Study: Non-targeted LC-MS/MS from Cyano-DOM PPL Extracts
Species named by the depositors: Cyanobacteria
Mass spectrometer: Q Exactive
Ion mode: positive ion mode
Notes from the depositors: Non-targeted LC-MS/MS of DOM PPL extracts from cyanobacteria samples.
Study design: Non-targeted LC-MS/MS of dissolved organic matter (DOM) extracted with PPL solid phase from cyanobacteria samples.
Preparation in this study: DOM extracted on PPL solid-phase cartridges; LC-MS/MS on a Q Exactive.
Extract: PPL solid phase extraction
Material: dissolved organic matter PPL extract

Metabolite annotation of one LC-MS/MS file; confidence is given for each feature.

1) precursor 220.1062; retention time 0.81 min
{117.0425, 547}(C5H6N2Na+ (loss of C4H9NO2)) {130.0081, 71} {133.0373, 955}(C5H6N2NaO+ (loss of C4H9NO)) {146.0690, 490}(C6H9N3Na+ (loss of C3H6O2)) {148.0186, 110} {160.0848, 355}(C7H11N3Na+ (loss of C2H4O2)) {160.9710, 67} {161.0596, 40} {161.0922, 169} {176.0801, 58}(C7H11N3NaO+ (loss of C2H4O)) {176.1157, 254}(C8H15N3Na+ (loss of CO2)) {177.9975, 119} {220.1059, 999}(C9H15N3NaO2+ precursor)
Call: Likely formula C9H15N3O2 ([M+Na]+, ion C9H15N3NaO2+).
Candidates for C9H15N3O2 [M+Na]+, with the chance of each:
  0.35 Hercynine, C[N+](C)(C)C(Cc1cnc[nH]1)C(=O)[O-]
  0.10 2-[ethyl(methyl)amino]-3-(1H-imidazol-5-yl)propanoic acid, CCN(C)C(Cc1cnc[nH]1)C(=O)O
  0.55 other

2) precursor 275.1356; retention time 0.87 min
{83.0605, 254}(C4H7N2+ (loss of C6H12N2O5)) {84.0446, 799}(C4H6NO+ (loss of C6H13N3O4)) {101.0712, 78}(C4H9N2O+ (loss of C6H10N2O4)) {129.0658, 256}(C5H9N2O2+ (loss of C5H10N2O3)) {130.0500, 329}(C5H8NO3+ (loss of C5H11N3O2)) {147.0763, 139}(C5H11N2O3+ (loss of C5H8N2O2)) {195.0764, 77}(C9H11N2O3+ (loss of CH8N2O2)) {213.0867, 68}(C9H13N2O4+ (loss of CH6N2O)) {223.0715, 131} {240.0980, 290}(C10H14N3O4+ (loss of H2O + NH3)) {241.0820, 444} {257.1246, 999}(C10H17N4O4+ (loss of H2O)) {258.1089, 405}(C10H16N3O5+ (loss of NH3)) {275.1375, 83}(C10H19N4O5+ precursor)
Call: Likely formula C10H18N4O5 ([M+H]+, ion C10H19N4O5+).
Candidates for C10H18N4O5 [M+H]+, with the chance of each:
  0.17 H-Gln-Gln-OH, NC(=O)CCC(N)C(=O)NC(CCC(N)=O)C(=O)O
  0.03 Glutaminyl-Gamma-glutamate, NC(=O)CCC(N)C(=O)NC(=O)CCC(N)C(=O)O
  0.80 other

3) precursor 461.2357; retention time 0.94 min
{128.0707, 897}(C6H10NO2+) {173.0923, 999}(C7H13N2O3+) {199.1074, 294}(C9H15N2O3+) {239.1026, 844}(C11H15N2O4+) {262.1404, 446}(C10H20N3O5+ (loss of C8H13N3O3)) {284.1245, 201}(C12H18N3O5+ (loss of C6H15N3O3)) {328.1516, 226} {338.1349, 388}(C15H20N3O6+ (loss of C3H13N3O2)) {355.1622, 364}(C15H23N4O6+ (loss of C3H10N2O2)) {372.1892, 187} {401.1664, 279}(C16H25N4O8+ (loss of C2H8N2)) {427.1826, 196} {444.2085, 274} {461.2356, 680}(C18H33N6O8+ precursor)
Call: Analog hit: None-Aqm(NH2)A | CC(N)C(=O)NC(CCC(=O)NC(CCCC(N)C(N)=O)C(=O)NC(C)C(=O)O)C(N)=O | [M+H]+ | delta +0.9840 | +O -HN. Formula C18H32N6O8, [M+H]+. The link is tentative.

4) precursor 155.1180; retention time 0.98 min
{70.0652, 133}(C4H8N+ (loss of C4H7NO)) {72.9372, 84} {86.0602, 999}(C4H8NO+ (loss of C4H7N)) {90.9480, 109} {113.9639, 250} {131.9743, 131} {155.1181, 327}(C8H15N2O+ precursor)
Call: Composition C8H15N2O+; not identified further.

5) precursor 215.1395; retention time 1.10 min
{58.0654, 37}(C3H8N+ (loss of C7H11NO3)) {70.0652, 153}(C4H8N+ (loss of C6H11NO3)) {84.0806, 26}(C5H10N+ (loss of C5H9NO3)) {86.0602, 417}(C4H8NO+ (loss of C6H11NO2)) {100.0761, 108}(C5H10NO+ (loss of C5H9NO2)) {112.0872, 146} {126.0908, 27}(C7H12NO+ (loss of C3H7NO2)) {130.0863, 115}(C6H12NO2+ (loss of C4H7NO)) {155.1180, 635}(C8H15N2O+ (loss of C2H4O2)) {156.1216, 58} {157.1229, 74}(C9H17O2+ (loss of CH2N2O)) {169.0967, 29}(C8H13N2O2+ (loss of C2H6O)) {197.1266, 32} {215.1389, 999}(C10H19N2O3+ precursor)
Call: Likely formula C10H18N2O3 ([M+H]+, ion C10H19N2O3+).
Candidates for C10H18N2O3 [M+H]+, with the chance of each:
  0.13 H-Pro-Val-OH, CC(C)C(NC(=O)C1CCCN1)C(=O)O
  0.87 other

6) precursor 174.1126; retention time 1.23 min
{84.0445, 40}(C4H6NO+ (loss of C4H10O2)) {84.0809, 58}(C5H10N+ (loss of C3H6O3)) {86.0602, 168}(C4H8NO+ (loss of C4H8O2)) {100.0759, 89}(C5H10NO+ (loss of C3H6O2)) {102.0553, 53}(C4H8NO2+ (loss of C4H8O)) {114.0551, 517}(C5H8NO2+ (loss of C3H8O)) {128.0706, 802}(C6H10NO2+ (loss of C2H6O)) {128.1070, 41}(C7H14NO+ (loss of CH2O2)) {156.1019, 999}(C8H14NO2+ (loss of H2O)) {174.1123, 652}(C8H16NO3+ precursor)
Call: Likely formula C8H15NO3 ([M+H]+, ion C8H16NO3+).

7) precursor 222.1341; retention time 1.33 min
{58.0654, 333} {83.0493, 168}(C5H7O+ (loss of C4H13NO4)) {99.0444, 528}(C5H7O2+ (loss of C4H13NO3)) {111.0444, 250}(C6H7O2+ (loss of C3H13NO3)) {117.0548, 999}(C5H9O3+ (loss of C4H11NO2)) {119.0493, 375}(C8H7O+ (loss of CH13NO4)) {125.0598, 333}(C7H9O2+ (loss of C2H11NO3)) {127.0754, 219}(C7H11O2+ (loss of C2H9NO3)) {129.0546, 199}(C6H9O3+ (loss of C3H11NO2)) {151.0754, 186}(C9H11O2+ (loss of H9NO3)) {169.0859, 276}(C9H13O3+ (loss of 2 H2O + NH3)) {178.1227, 404} {187.0965, 688}(C9H15O4+ (loss of H2O + NH3)) {205.1072, 360}(C9H17O5+ (loss of NH3))
Call: Composition C9H20NO5+; not identified further.

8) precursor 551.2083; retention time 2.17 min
{96.0448, 42}(C5H6NO+) {98.0603, 58}(C5H8NO+) {126.0549, 208}(C6H8NO2+) {138.0549, 999}(C7H8NO2+) {144.0656, 210}(C6H10NO3+) {168.0655, 420}(C8H10NO3+) {186.0761, 603}(C8H12NO4+) {276.1080, 713}(C11H18NO7+)
Call: Composition C22H35N2O14+; not identified further.

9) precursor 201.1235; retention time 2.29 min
{98.0604, 65}(C5H8NO+ (loss of C4H9NO2)) {116.0708, 134}(C5H10NO2+ (loss of C4H7NO)) {125.1074, 141}(C7H13N2+ (loss of C2H4O3)) {126.0914, 999}(C7H12NO+ (loss of C2H5NO2)) {143.1179, 79}(C7H15N2O+ (loss of C2H2O2)) {153.1023, 93}(C8H13N2O+ (loss of CH4O2)) {201.1232, 706}(C9H17N2O3+ precursor)
Call: Likely formula C9H16N2O3 ([M+H]+, ion C9H17N2O3+).
Candidates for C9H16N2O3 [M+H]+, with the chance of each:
  0.20 O=C(CO)NCCCN1CCCC1=O (in silico)
  0.80 other

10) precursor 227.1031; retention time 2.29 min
{138.0913, 54}(C8H12NO+ (loss of C2H3NO3)) {164.0705, 124}(C9H10NO2+ (loss of CH5NO2)) {166.0863, 154}(C9H12NO2+ (loss of CH3NO2)) {181.0971, 83}(C9H13N2O2+ (loss of CH2O2)) {192.0654, 242}(C10H10NO3+ (loss of H2O + NH3)) {209.0921, 999}(C10H13N2O3+ (loss of H2O)) {227.1041, 133}(C10H15N2O4+ precursor)
Call: Likely formula C10H14N2O4 ([M+H]+, ion C10H15N2O4+).

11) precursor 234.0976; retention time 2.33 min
{85.0285, 249}(C4H5O2+ (loss of C5H11NO4)) {97.0652, 82}(C6H9O+ (loss of C3H7NO5)) {111.0443, 261}(C6H7O2+ (loss of C3H9NO4)) {139.0750, 73}(C8H11O2+ (loss of CH5NO4)) {143.0704, 999}(C7H11O3+ (loss of C2H5NO3)) {155.0703, 195}(C8H11O3+ (loss of CH5NO3)) {171.0648, 113}(C8H11O4+ (loss of CH5NO2)) {173.0808, 319}(C8H13O4+ (loss of CH3NO2)) {189.0753, 97}(C8H13O5+ (loss of CH3NO)) {199.0602, 63}(C9H11O5+ (loss of H2O + NH3)) {199.0964, 83} {217.0714, 67}(C9H13O6+ (loss of NH3)) {217.1073, 776} {234.0960, 100}(C9H16NO6+ precursor)
Call: Composition C9H16NO6+; not identified further.

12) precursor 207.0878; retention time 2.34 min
{71.0492, 244}(C4H7O+ (loss of C5H4N4O)) {73.0648, 79} {137.0457, 917}(C5H5N4O+ (loss of C4H6O)) {207.0878, 999}(C9H11N4O2+ precursor)
Call: Likely formula C9H10N4O2 ([M+H]+, ion C9H11N4O2+). Likely class: Imidazopyrimidines.
Candidates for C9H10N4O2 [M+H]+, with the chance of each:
  0.13 CC(=O)CCn1cnc2c(=O)[nH]cnc21 (in silico)
  0.07 CC(=O)CCn1cnc2nc[nH]c(=O)c21 (in silico)
  0.04 9-(oxolan-2-yl)-1H-purin-6-one, O=c1[nH]cnc2c1ncn2C1CCCO1
  0.76 other

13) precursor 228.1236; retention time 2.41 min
{83.0492, 68}(C5H7O+ (loss of C6H11NO3)) {87.0443, 48}(C4H7O2+ (loss of C7H11NO2)) {108.0811, 80}(C7H10N+ (loss of C4H8O4)) {109.0651, 267}(C7H9O+ (loss of C4H9NO3)) {110.0604, 78}(C6H8NO+ (loss of C5H10O3)) {111.0443, 112}(C6H7O2+ (loss of C5H11NO2)) {128.9509, 49} {150.0915, 99}(C9H12NO+ (loss of C2H6O3)) {151.0755, 999}(C9H11O2+ (loss of C2H7NO2)) {163.9404, 110} {168.1019, 69}(C9H14NO2+ (loss of C2H4O2)) {169.0859, 239}(C9H13O3+ (loss of C2H5NO)) {181.9507, 97} {186.9562, 61}
Call: Composition C11H18NO4+; not identified further.

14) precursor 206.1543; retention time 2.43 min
{58.0653, 121}(C3H8N+ (loss of C10H12O)) {69.0698, 60}(C5H9+ (loss of C8H11NO)) {76.0758, 203}(C3H10NO+ (loss of C10H10)) {97.0287, 53} {108.0812, 230}(C7H10N+ (loss of C6H10O)) {125.0963, 104}(C8H13O+ (loss of C5H7N)) {136.0839, 78} {137.0834, 87}(C8H11NO+•) {138.0908, 70}(C8H12NO+ (loss of C5H8)) {147.0806, 252}(C10H11O+ (loss of C3H9N)) {171.0662, 54} {188.0823, 73} {188.1283, 73} {206.1544, 999}(C13H20NO+ precursor)
Call: Composition C13H20NO+; not identified further.

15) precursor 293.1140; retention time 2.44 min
{185.1073, 20}(C12H13N2+ (loss of C2H4O5)) {213.1023, 50}(C13H13N2O+ (loss of CH4O4)) {229.0974, 45}(C13H13N2O2+ (loss of CH2O2 + H2O)) {231.1136, 23}(C13H15N2O2+ (loss of CH2O3)) {247.1086, 49}(C13H15N2O3+ (loss of CH2O2)) {257.0922, 176}(C14H13N2O3+ (loss of 2 H2O)) {275.1028, 490}(C14H15N2O4+ (loss of H2O)) {293.1135, 999}(C14H17N2O5+ precursor)
Call: Composition C14H17N2O5+; not identified further.

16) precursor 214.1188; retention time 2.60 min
{98.0603, 162}(C5H8NO+ (loss of C4H8N2O2)) {125.1075, 63}(C7H13N2+ (loss of C2H3NO3)) {126.0914, 959}(C7H12NO+ (loss of C2H4N2O2)) {128.1071, 47}(C7H14NO+ (loss of C2H2N2O2)) {129.0659, 109}(C5H9N2O2+ (loss of C4H7NO)) {169.0971, 999}(C8H13N2O2+ (loss of CH3NO)) {214.1187, 912}(C9H16N3O3+ precursor)
Call: Likely formula C9H15N3O3 ([M+H]+, ion C9H16N3O3+).
Candidates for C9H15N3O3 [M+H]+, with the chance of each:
  0.26 N'-[3-(2-oxopyrrolidin-1-yl)propyl]oxamide, NC(=O)C(=O)NCCCN1CCCC1=O
  0.74 other

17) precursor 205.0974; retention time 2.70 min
{99.0443, 153}(C5H7O2+ (loss of C6H6N2)) {144.0808, 999}(C10H10N+ (loss of CH3NO2)) {188.0704, 192}(C11H10NO2+ (loss of NH3))
Call: Likely formula C11H12N2O2 ([M+H]+, ion C11H13N2O2+). Likely class: Indoles and derivatives.

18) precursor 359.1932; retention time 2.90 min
{60.0809, 138}(C3H10N+) {72.0808, 265}(C4H10N+) {84.0446, 472}(C4H6NO+) {86.0966, 347}(C5H12N+) {90.0553, 246}(C3H8NO2+) {101.0713, 944}(C4H9N2O+) {114.0915, 664}(C6H12NO+) {142.0863, 486}(C7H12NO2+) {186.0758, 455}(C8H12NO4+ (loss of C7H15N3O2)) {189.1598, 111}(C9H21N2O2+ (loss of C6H6N2O4)) {200.1028, 999}(C8H14N3O3+ (loss of C7H13NO3)) {201.0870, 719}(C8H13N2O4+ (loss of C7H14N2O2)) {218.1136, 387}(C8H16N3O4+ (loss of C7H11NO2)) {270.1453, 173}(C12H20N3O4+ (loss of C3H7NO2))
Call: Likely formula C15H26N4O6 ([M+H]+, ion C15H27N4O6+).
Candidates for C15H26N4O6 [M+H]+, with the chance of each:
  0.13 CC(=O)NC(C(=O)NC(CCC(N)=O)C(=O)NC(C)C(=O)O)C(C)C (in silico)
  0.87 other

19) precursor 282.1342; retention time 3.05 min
{152.0706, 34}(C8H10NO2+ (loss of C6H10O3)) {218.1178, 47}(C13H16NO2+ (loss of CH2O2 + H2O)) {236.1283, 759}(C13H18NO3+ (loss of CH2O2)) {246.1126, 76}(C14H16NO3+ (loss of 2 H2O)) {264.1235, 33}(C14H18NO4+ (loss of H2O)) {282.1339, 999}(C14H20NO5+ precursor)
Call: Tentative composition C14H20NO5+.

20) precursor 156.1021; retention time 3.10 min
{86.0966, 597}(C5H12N+ (loss of C3H2O2)) {95.0858, 41}(C7H11+ (loss of CH3NO2)) {96.0446, 82}(C5H6NO+ (loss of C3H8O)) {96.0810, 65}(C6H10N+ (loss of C2H4O2)) {97.0526, 46} {97.0651, 47}(C6H9O+ (loss of C2H5NO)) {100.0760, 42}(C5H10NO+ (loss of C3H4O)) {110.0604, 145}(C6H8NO+ (loss of C2H6O)) {110.0967, 109}(C7H12N+ (loss of CH2O2)) {111.0807, 29}(C7H11O+ (loss of CH3NO)) {126.0914, 256}(C7H12NO+ (loss of CH2O)) {128.1071, 95}(C7H14NO+ (loss of CO)) {138.0912, 616}(C8H12NO+ (loss of H2O)) {156.1019, 999}(C8H14NO2+ precursor)
Call: Composition C8H14NO2+; not identified further.

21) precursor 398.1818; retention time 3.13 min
{59.0492, 67}(C3H7O+) {70.0651, 111}(C4H8N+) {71.0491, 77}(C4H7O+) {83.0492, 71}(C5H7O+) {85.0286, 328}(C4H5O2+) {87.0443, 72}(C4H7O2+) {99.0443, 114}(C5H7O2+) {125.0600, 87}(C7H9O2+) {130.1591, 84}(C8H20N+) {143.0704, 68}(C7H11O3+) {161.0810, 77}(C7H13O4+) {182.1176, 86}(C10H16NO2+) {192.1020, 262}(C11H14NO2+) {238.1075, 999}(C12H16NO4+ (loss of C7H12O4))
Call: Tentative composition C19H28NO8+.

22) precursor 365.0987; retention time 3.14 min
{184.0904, 73} {196.0611, 97}(C9H10NO4+ (loss of C7H7NO4)) {224.0920, 296}(C11H14NO4+ (loss of C5H3NO4)) {231.0777, 93} {259.0715, 352}(C13H11N2O4+ (loss of C3H6O4)) {273.0866, 87}(C14H13N2O4+ (loss of C2H4O4)) {287.0665, 999}(C14H11N2O5+ (loss of C2H6O3)) {293.1500, 71} {301.0818, 465}(C15H13N2O5+ (loss of CH2O2 + H2O)) {319.0925, 183}(C15H15N2O6+ (loss of CH2O2)) {321.1752, 83} {347.0879, 374}(C16H15N2O7+ (loss of H2O)) {347.1584, 192} {365.0994, 462}(C16H17N2O8+ precursor)
Call: Likely formula C16H16N2O8 ([M+H]+, ion C16H17N2O8+).

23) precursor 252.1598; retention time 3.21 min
{73.0285, 35}(C3H5O2+ (loss of C11H17NO)) {101.0601, 56}(C5H9O2+ (loss of C9H13NO)) {111.0443, 122}(C6H7O2+ (loss of C8H15NO)) {115.0756, 210}(C6H11O2+ (loss of C8H11NO)) {121.0886, 82}(C8H11N+•) {129.0546, 62}(C6H9O3+ (loss of C8H13N)) {146.1176, 62}(C7H16NO2+ (loss of C7H6O)) {155.0703, 84}(C8H11O3+ (loss of C6H11N)) {173.0807, 265} {206.1539, 621}(C13H20NO+ (loss of CH2O2)) {217.1073, 396} {234.1127, 52} {234.1487, 65}(C14H20NO2+ (loss of H2O)) {252.1596, 999}(C14H22NO3+ precursor)
Call: Likely formula C14H21NO3 ([M+H]+, ion C14H22NO3+).

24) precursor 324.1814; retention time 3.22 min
{59.0493, 37}(C3H7O+) {71.0492, 46}(C4H7O+) {85.0285, 162}(C4H5O2+) {99.0443, 129}(C5H7O2+) {101.0602, 59}(C5H9O2+) {111.0441, 38}(C6H7O2+) {113.0598, 40}(C6H9O2+) {143.0703, 55}(C7H11O3+ (loss of C10H15NO2)) {175.0967, 42}(C8H15O4+ (loss of C9H11NO)) {260.1644, 142}(C16H22NO2+ (loss of CH2O2 + H2O)) {278.1753, 420}(C16H24NO3+ (loss of CH2O2)) {288.1595, 40}(C17H22NO3+ (loss of 2 H2O)) {306.1707, 52}(C17H24NO4+ (loss of H2O)) {324.1809, 999}(C17H26NO5+ precursor)
Call: Likely formula C17H25NO5 ([M+H]+, ion C17H26NO5+).

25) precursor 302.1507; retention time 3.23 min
{70.0652, 187} {74.0965, 170} {114.0551, 223} {116.0708, 227} {130.0650, 114} {132.0806, 179}(C9H10N+ (loss of C7H10N2O3)) {144.0809, 137}(C10H10N+ (loss of C6H10N2O3)) {152.0569, 62} {159.0916, 999}(C10H11N2+ (loss of C6H9NO3)) {170.0599, 252}(C11H8NO+ (loss of C5H12N2O2)) {171.0762, 80} {257.1276, 55}(C15H17N2O2+ (loss of CH3NO)) {285.1236, 676}(C16H17N2O3+ (loss of NH3)) {302.1505, 342}(C16H20N3O3+ precursor)
Call: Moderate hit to trp-pro, NC(Cc1c[nH]c2ccccc12)C(=O)N1CCCC1C(=O)O; C16H19N3O3 as [M+H]+. The formula is firmer than the structure. Belongs to Organic acids and derivatives / Carboxylic acids and derivatives.

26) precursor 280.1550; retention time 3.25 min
{71.0492, 39}(C4H7O+) {111.0443, 73}(C6H7O2+ (loss of C9H15NO2)) {139.0751, 47}(C8H11O2+ (loss of C7H11NO2)) {140.0375, 268} {149.1200, 124}(C10H15N+•) {150.0916, 44}(C9H12NO+ (loss of C6H10O3)) {150.1274, 45}(C10H16N+ (loss of C5H6O4)) {171.1013, 55}(C9H15O3+ (loss of C6H7NO)) {199.0963, 105}(C10H15O4+ (loss of C5H7N)) {217.1073, 131} {234.1491, 76}(C14H20NO2+ (loss of CH2O2)) {234.1850, 35} {262.1439, 422}(C15H20NO3+ (loss of H2O)) {280.1550, 999}(C15H22NO4+ precursor)
Call: Composition C15H22NO4+; not identified further.

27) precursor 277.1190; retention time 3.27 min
{84.0810, 57}(C5H10N+ (loss of C9H7NO4)) {89.0422, 68} {109.0653, 54}(C7H9O+ (loss of C7H8N2O3)) {183.1010, 51}(C10H15O3+ (loss of C4H2N2O)) {184.1048, 133} {195.1012, 58}(C11H15O3+ (loss of C3H2N2O)) {214.1157, 74} {231.1131, 524}(C13H15N2O2+ (loss of CH2O2)) {241.0970, 48}(C14H13N2O2+ (loss of 2 H2O)) {242.1104, 71} {242.1471, 49} {259.1080, 162}(C14H15N2O3+ (loss of H2O)) {260.1212, 46} {277.1187, 999}(C14H17N2O4+ precursor)
Call: Likely formula C14H16N2O4 ([M+H]+, ion C14H17N2O4+).

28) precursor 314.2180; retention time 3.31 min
{59.0494, 758}(C3H7O+) {74.0965, 184} {86.0967, 223} {89.0599, 948}(C4H9O2+) {103.0394, 131}(C4H7O3+) {103.0758, 999}(C5H11O2+) {130.1593, 175} {133.0859, 624}(C6H13O3+ (loss of C7H19NO4)) {147.1014, 343}(C7H15O3+ (loss of C6H17NO4)) {177.1121, 148} {268.1902, 157} {296.1154, 130} {296.1864, 167} {297.1909, 792}(C13H29O7+ (loss of NH3))
Call: Composition C13H32NO7+; not identified further. Likely class: Organooxygen compounds.

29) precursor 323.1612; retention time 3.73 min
{109.0651, 47}(C7H9O+) {231.1503, 59}(C14H19N2O+ (loss of C2H4O4)) {232.1209, 111}(C13H16N2O2+•) {233.1297, 62}(C13H17N2O2+ (loss of C3H6O3)) {245.1289, 275}(C14H17N2O2+ (loss of C2H6O3)) {258.1003, 70} {259.1447, 145}(C15H19N2O2+ (loss of CH2O2 + H2O)) {277.1552, 139}(C15H21N2O3+ (loss of CH2O2)) {287.1385, 280}(C16H19N2O3+ (loss of 2 H2O)) {287.1655, 43} {305.1494, 999}(C16H21N2O4+ (loss of H2O)) {323.1592, 477}(C16H23N2O5+ precursor)
Call: Likely formula C16H22N2O5 ([M+H]+, ion C16H23N2O5+).

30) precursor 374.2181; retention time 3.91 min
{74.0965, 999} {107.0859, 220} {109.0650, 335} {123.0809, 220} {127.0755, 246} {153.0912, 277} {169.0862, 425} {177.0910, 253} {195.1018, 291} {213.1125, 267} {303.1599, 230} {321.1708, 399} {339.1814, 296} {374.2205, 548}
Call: No confident match or formula.

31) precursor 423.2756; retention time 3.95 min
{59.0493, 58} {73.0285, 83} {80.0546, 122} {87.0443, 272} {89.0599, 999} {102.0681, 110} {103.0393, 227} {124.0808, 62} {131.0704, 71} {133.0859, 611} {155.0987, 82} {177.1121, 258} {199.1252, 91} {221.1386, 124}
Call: Unassigned.

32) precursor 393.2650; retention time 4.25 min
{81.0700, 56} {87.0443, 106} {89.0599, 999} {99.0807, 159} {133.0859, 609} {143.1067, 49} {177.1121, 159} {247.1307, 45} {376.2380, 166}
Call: No confident match or formula.

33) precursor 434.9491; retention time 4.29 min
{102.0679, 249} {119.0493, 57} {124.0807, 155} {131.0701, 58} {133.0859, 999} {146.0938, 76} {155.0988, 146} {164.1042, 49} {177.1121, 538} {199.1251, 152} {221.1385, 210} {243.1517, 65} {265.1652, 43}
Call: Unassigned.
